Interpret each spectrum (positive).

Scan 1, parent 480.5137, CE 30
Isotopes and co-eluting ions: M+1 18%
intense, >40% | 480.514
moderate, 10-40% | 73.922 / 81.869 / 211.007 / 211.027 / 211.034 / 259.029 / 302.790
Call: Unknown. It comes off at 894 s.

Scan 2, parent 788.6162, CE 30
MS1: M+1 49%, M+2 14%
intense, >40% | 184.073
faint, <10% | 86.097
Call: Likely formula C44H86NO8P ([M+H]+, ion C44H87NO8P+). Likely class: Glycerophospholipids. It comes off at 888 s.
Fragment ions: 86.097 = C5H12N+ | 184.073 = C5H15NO4P+

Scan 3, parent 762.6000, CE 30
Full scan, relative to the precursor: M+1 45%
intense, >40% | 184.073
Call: Lipid: PC 34:0 (C42H84NO8P, [M+H]+). It comes off at 894 s.
Fragment ions: 184.073 = C5H15NO4P+

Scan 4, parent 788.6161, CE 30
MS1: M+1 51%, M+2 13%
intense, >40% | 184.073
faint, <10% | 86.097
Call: Likely formula C44H86NO8P ([M+H]+, ion C44H87NO8P+). Likely class: Glycerophospholipids. It comes off at 899 s.
Fragment ions: 184.073 = C5H15NO4P+

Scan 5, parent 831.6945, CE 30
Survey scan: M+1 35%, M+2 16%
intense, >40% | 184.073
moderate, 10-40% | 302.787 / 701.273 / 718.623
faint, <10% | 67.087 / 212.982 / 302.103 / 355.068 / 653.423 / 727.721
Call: No confident match or formula. It comes off at 895 s.

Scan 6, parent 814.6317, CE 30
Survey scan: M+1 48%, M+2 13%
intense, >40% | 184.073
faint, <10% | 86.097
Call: Likely formula C46H88NO8P ([M+H]+, ion C46H89NO8P+). Likely class: Glycerophospholipids. It comes off at 900 s.
Fragment ions: 86.097 = C5H12N+ | 184.073 = C5H15NO4P+

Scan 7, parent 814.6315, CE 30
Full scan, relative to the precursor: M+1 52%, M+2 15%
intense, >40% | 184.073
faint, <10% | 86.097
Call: Likely formula C46H88NO8P ([M+H]+, ion C46H89NO8P+). It comes off at 890 s.
Fragment ions: 184.073 = C5H15NO4P+

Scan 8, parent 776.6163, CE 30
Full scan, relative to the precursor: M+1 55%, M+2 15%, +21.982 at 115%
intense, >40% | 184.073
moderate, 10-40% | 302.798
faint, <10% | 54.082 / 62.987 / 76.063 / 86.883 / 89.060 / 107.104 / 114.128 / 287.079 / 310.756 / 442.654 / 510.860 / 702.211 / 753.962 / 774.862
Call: Lipid: PC 35:0 (C43H86NO8P, [M+H]+). It comes off at 900 s.
Fragment ions: 114.128 = C7H16N+ | 184.073 = C5H15NO4P+

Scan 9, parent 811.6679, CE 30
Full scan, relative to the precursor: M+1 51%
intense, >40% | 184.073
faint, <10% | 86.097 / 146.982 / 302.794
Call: Lipid SM 42:3;O2 (C47H91N2O6P, [M+H]+); chains and positions are not fixed. It comes off at 898 s.
Fragment ions: 86.097 = C5H12N+ | 184.073 = C5H15NO4P+

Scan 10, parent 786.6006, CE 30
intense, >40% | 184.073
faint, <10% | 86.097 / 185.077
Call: Ion formula C44H85NO8P+; adduct and structure open. Likely class: Glycerophospholipids. It comes off at 889 s.
Fragment ions: 184.073 = C5H15NO4P+

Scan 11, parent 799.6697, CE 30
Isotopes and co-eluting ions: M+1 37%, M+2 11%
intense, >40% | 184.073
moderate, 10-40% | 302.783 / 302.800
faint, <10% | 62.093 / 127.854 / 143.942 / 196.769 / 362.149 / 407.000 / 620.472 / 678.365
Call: Lipid: SM 41:2;O2 (C46H91N2O6P, [M+H]+). It comes off at 892 s.
Fragment ions: 184.073 = C5H15NO4P+

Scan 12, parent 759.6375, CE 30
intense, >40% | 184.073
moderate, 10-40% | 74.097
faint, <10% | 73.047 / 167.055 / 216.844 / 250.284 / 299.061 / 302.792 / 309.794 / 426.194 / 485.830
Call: Lipid SM 38:1;O2 (C43H87N2O6P, [M+H]+); chains and positions are not fixed. It comes off at 903 s.
Fragment ions: 74.097 = C4H12N+ | 184.073 = C5H15NO4P+

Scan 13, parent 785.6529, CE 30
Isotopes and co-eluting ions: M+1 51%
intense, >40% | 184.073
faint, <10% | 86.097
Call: [M+H]+ of SM 40:2;O2, C45H89N2O6P (rule-based lipid annotation). It comes off at 897 s.
Fragment ions: 184.073 = C5H15NO4P+

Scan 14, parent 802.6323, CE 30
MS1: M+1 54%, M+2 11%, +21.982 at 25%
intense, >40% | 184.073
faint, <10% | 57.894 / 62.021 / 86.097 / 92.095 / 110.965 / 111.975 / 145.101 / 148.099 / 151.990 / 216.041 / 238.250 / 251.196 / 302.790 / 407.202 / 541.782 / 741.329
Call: Fragments are those of a phosphatidylcholine. Mass fits PC 37:1, C45H88NO8P, as [M+H]+. It comes off at 887 s.
Fragment ions: 86.097 = C5H12N+ | 184.073 = C5H15NO4P+

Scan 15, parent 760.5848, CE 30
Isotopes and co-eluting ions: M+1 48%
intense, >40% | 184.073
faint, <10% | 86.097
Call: Level 3: PC 34:1 | C42H82NO8P | [M+H]+. It comes off at 894 s.
Fragment ions: 86.097 = C5H12N+ | 184.073 = C5H15NO4P+

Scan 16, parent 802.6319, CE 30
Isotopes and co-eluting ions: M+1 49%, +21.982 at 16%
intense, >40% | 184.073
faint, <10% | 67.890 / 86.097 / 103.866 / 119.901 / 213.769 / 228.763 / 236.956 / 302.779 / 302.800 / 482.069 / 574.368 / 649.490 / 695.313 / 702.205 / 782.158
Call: [M+H]+ of PC 37:1, C45H88NO8P (rule-based lipid annotation). It comes off at 897 s.
Fragment ions: 184.073 = C5H15NO4P+

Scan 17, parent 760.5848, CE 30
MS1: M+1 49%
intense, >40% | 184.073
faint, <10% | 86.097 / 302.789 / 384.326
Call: [M+H]+ of PC 34:1, C42H82NO8P (rule-based lipid annotation). It comes off at 904 s.
Fragment ions: 184.073 = C5H15NO4P+

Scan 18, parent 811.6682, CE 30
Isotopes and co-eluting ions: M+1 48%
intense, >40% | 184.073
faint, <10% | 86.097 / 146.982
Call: Lipid SM 42:3;O2 (C47H91N2O6P, [M+H]+); chains and positions are not fixed. It comes off at 888 s.
Fragment ions: 86.097 = C5H12N+ | 184.073 = C5H15NO4P+

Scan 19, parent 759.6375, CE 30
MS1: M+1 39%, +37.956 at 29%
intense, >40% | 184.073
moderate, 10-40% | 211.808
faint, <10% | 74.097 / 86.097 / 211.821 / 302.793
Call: Lipid: SM 38:1;O2 (C43H87N2O6P, [M+H]+). It comes off at 892 s.
Fragment ions: 74.097 = C4H12N+ | 86.097 = C5H12N+ | 184.073 = C5H15NO4P+

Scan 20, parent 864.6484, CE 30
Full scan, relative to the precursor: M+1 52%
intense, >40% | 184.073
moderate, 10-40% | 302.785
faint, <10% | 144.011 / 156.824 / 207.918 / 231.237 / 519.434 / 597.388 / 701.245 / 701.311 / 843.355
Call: phosphatidylcholine; PC 42:5; C50H90NO8P; [M+H]+. It comes off at 893 s.
Fragment ions: 184.073 = C5H15NO4P+

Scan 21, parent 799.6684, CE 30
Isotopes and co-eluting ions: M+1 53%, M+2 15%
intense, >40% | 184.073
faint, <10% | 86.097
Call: Lipid SM 41:2;O2 (C46H91N2O6P, [M+H]+); chains and positions are not fixed. It comes off at 903 s.
Fragment ions: 86.097 = C5H12N+ | 184.073 = C5H15NO4P+

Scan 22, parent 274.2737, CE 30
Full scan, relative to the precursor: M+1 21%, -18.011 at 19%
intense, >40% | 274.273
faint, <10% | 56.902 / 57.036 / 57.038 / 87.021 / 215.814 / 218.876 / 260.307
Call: Not annotated. It comes off at 887 s.

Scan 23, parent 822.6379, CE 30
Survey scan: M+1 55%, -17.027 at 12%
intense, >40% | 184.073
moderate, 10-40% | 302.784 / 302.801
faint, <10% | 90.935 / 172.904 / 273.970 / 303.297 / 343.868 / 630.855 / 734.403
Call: [M+H]+ of PC O-40:5, C48H88NO7P (rule-based lipid annotation). It comes off at 895 s.
Fragment ions: 184.073 = C5H15NO4P+

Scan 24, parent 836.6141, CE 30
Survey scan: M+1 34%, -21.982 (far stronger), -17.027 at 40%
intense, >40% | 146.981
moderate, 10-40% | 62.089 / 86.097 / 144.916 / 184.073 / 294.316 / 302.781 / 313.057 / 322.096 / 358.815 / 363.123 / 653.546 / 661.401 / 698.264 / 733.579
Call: Lipid PC 38:2 (C46H88NO8P, [M+Na]+); chains and positions are not fixed. This ion alone may not settle the call. It comes off at 891 s.
Fragment ions: 86.097 = C5H12N+ | 146.981 = C2H5NaO4P+ | 294.316 = C20H40N+ | 733.579 = C44H80NO5P+•

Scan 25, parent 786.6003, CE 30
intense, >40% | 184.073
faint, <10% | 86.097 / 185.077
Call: Ion formula C44H85NO8P+; adduct and structure open. Likely class: Glycerophospholipids. It comes off at 899 s.
Fragment ions: 184.073 = C5H15NO4P+

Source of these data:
Acquired on: Thermo Q Exactive HF-X Orbitrap
Method: data-dependent MS2, positive mode
Run type: pooled QC
Sample: chromatography: Reversed phase; Thermo Accucore C30 (150 x 2.1mm,2.6um); material: Hep3B Cells
Study: Hep3B PNPLA3 wild type and PNPLA3(I148M) lipidomics
